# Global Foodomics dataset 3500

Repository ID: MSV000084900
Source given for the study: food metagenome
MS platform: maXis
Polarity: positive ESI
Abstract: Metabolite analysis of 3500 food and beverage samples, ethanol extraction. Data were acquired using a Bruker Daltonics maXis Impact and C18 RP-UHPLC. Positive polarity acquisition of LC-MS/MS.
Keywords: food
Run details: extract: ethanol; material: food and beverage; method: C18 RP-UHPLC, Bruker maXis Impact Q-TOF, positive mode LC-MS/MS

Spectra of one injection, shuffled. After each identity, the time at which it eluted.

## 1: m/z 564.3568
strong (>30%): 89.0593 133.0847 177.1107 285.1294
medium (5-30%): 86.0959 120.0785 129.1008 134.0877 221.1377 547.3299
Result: Composition C24H54NO13+; not identified further. Retention 227 s.
Annotated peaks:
547.3299: C24H51O13+ (NH3 lost)
221.1377: C10H21O5+
177.1107: C8H17O4+
133.0847: C6H13O3+
89.0593: C4H9O2+

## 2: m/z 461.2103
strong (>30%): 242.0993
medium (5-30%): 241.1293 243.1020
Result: Composition C18H34N2NaO10+; not identified further. Retention 34 s.
Annotated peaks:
242.0993: C9H17NNaO5+

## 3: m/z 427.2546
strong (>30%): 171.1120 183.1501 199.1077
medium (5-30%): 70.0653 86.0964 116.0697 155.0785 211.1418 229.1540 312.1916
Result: Likely formula C20H34N4O6 ([M+H]+, ion C20H35N4O6+). Class: Polypeptides. Retention 191 s.
Structure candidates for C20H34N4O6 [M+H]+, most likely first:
CCC(C)C(NC(=O)C1CCCN1C(=O)C(N)C(C)O)C(=O)N1CCCC1C(=O)O (in silico) 0.07
CC(C)CC(NC(=O)C1CCCN1C(=O)C(N)C(C)O)C(=O)N1CCCC1C(=O)O (in silico) 0.06
not listed 0.87
Annotated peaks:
312.1916: C15H26N3O4+
229.1540: C11H21N2O3+
199.1077: C9H15N2O3+
171.1120: C8H15N2O2+
116.0697: C5H10NO2+
86.0964: C5H12N+
70.0653: C4H8N+

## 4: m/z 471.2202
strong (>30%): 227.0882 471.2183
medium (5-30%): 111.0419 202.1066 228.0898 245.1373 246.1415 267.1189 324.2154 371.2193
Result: Likely formula C21H36O10 ([M+Na]+, ion C21H36NaO10+). Retention 303 s.
Annotated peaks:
471.2183: C21H36NaO10+ (precursor)
267.1189: C12H20NaO5+
245.1373: C12H21O5+
227.0882: C9H16NaO5+
111.0419: C4H8NaO2+

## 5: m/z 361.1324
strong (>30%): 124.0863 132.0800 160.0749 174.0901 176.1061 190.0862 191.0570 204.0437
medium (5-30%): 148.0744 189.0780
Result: Likely formula C17H20N4O3S ([M+H]+, ion C17H21N4O3S+). Retention 280 s.
Structure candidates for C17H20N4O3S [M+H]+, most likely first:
Cc1cc(C)nc(NS(=O)(=O)c2ccc3c(c2)C(C)(C)CC(=O)N3)n1 (in silico) 0.15
CC(=O)C=C(C)Nc1ccc(S(=O)(=O)Nc2nc(C)cc(C)n2)cc1 0.04
not listed 0.81
Annotated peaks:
191.0570: C10H9NO3+•
190.0862: C11H12NO2+
189.0780: C11H11NO2+•
176.1061: C11H14NO+
174.0901: C11H12NO+
160.0749: C10H10NO+
148.0744: C9H10NO+
132.0800: C9H10N+
124.0863: C6H10N3+

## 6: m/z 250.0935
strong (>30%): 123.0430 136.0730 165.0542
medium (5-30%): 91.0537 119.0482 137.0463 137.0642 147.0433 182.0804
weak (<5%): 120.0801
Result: Tentative composition C10H12N5O3+. Another ion of the same compound would help confirm this. Retention 30 s.
Annotated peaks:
136.0730: C6H8N4+•
123.0430: C7H7O2+
120.0801: C8H10N+
91.0537: C7H7+

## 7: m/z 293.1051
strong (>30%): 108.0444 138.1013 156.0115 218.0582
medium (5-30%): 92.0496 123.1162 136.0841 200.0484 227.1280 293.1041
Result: Likely formula C13H16N4O2S ([M+H]+, ion C13H17N4O2S+). Retention 231 s.
Structure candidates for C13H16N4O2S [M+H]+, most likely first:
4-amino-N-(4,5,6-trimethylpyrimidin-2-yl)benzenesulfonamide, Cc1nc(NS(=O)(=O)c2ccc(N)cc2)nc(C)c1C 0.18
CCc1cc(C)nc(NS(=O)(=O)c2ccc(N)cc2)n1 0.08
not listed 0.74
Annotated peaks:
293.1041: C13H17N4O2S+ (precursor)
227.1280: C13H15N4+ (H2O2S lost)
200.0484: C7H10N3O2S+ (C6H7N lost)
156.0115: C6H6NO2S+
138.1013: C7H12N3+
123.1162: C9H15+
108.0444: C6H6NO+
92.0496: C6H6N+

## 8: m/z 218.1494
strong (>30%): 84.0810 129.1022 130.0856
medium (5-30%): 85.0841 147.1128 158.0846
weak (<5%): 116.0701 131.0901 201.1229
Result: Composition C9H20N3O3+; not identified further. Retention 12 s.
Annotated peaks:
147.1128: C6H15N2O2+ (C3H5NO lost)
130.0856: C6H12NO2+ (C3H8N2O lost)
129.1022: C6H13N2O+ (C3H7NO2 lost)
116.0701: C5H10NO2+
84.0810: C5H10N+
